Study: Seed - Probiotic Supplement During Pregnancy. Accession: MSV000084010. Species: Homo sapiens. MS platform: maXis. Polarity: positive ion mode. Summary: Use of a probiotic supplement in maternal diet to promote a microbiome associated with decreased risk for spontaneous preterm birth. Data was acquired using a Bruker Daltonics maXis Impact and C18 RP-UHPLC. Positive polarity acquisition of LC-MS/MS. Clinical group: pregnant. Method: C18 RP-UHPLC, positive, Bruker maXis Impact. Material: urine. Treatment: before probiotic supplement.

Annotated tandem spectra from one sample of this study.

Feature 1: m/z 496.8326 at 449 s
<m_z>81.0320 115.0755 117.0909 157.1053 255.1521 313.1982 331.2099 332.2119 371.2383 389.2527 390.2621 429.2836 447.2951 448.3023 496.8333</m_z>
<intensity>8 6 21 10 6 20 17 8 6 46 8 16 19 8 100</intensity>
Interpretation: Not annotated.

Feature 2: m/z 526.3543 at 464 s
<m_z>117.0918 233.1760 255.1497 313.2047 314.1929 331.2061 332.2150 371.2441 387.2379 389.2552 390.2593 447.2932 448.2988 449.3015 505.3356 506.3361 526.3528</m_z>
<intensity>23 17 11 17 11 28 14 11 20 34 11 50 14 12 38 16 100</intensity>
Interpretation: No annotation.

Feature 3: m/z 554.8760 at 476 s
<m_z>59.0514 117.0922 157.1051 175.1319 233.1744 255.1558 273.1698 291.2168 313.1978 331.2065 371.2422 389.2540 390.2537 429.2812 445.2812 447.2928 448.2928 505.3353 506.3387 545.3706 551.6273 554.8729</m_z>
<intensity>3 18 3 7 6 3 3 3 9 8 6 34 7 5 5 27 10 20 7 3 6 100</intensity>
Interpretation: Unknown.

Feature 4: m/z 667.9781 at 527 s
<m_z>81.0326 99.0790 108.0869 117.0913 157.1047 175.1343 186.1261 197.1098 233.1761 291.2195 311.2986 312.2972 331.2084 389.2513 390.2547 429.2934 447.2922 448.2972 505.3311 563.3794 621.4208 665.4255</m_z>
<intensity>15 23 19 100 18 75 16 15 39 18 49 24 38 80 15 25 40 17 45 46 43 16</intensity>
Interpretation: Unassigned.

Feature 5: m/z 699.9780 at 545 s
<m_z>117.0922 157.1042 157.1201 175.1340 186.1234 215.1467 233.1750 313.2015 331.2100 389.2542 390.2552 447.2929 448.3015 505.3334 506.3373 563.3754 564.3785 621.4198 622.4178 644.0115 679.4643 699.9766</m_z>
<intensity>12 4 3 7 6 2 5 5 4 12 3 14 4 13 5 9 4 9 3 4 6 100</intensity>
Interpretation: Unassigned.

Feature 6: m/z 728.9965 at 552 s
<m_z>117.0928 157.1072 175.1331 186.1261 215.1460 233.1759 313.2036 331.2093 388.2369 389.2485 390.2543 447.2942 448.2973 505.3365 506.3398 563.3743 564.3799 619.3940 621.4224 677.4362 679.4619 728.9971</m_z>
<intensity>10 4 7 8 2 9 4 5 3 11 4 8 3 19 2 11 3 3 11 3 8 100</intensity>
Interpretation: Not annotated.

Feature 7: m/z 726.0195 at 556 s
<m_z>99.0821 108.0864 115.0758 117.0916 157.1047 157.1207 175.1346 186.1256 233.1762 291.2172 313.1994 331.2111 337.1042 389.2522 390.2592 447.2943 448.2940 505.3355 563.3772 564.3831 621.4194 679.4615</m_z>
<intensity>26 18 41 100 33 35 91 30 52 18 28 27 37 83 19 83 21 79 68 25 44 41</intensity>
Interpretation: No confident match or formula.

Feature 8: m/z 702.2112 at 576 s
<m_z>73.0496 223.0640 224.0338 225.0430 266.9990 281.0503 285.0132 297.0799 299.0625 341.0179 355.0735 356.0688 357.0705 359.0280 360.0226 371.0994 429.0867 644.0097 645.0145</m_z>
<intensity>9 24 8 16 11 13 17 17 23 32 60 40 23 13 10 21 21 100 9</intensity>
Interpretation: Unknown.

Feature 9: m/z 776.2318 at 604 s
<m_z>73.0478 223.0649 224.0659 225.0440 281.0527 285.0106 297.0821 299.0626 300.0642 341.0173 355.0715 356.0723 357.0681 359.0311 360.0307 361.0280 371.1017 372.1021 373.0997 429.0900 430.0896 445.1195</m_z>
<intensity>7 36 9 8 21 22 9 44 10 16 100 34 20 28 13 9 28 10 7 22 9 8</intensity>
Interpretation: No annotation.

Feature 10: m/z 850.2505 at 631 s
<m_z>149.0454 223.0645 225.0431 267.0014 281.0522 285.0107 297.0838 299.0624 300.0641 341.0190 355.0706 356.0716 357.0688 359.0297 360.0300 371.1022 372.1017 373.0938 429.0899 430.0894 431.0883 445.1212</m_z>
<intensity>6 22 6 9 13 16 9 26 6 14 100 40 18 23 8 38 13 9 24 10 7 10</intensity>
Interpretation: No annotation.

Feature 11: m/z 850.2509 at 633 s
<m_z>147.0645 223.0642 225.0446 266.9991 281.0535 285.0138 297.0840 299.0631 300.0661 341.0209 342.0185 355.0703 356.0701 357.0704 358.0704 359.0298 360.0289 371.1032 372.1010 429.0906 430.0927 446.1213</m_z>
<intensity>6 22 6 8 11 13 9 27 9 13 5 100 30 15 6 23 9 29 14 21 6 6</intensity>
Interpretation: No annotation.

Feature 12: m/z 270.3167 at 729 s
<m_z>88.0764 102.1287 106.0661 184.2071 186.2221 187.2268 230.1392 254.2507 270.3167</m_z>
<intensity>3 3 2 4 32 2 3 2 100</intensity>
<assignment>"" "C6H16N+ (C12H24 lost)" "" "C12H26N+ (C6H14 lost)" "C12H28N+ (C6H12 lost)" "" "" "" "C18H40N+ (precursor)"</assignment>
Interpretation: Composition C18H40N+; not identified further. Estimated probability 1.00.
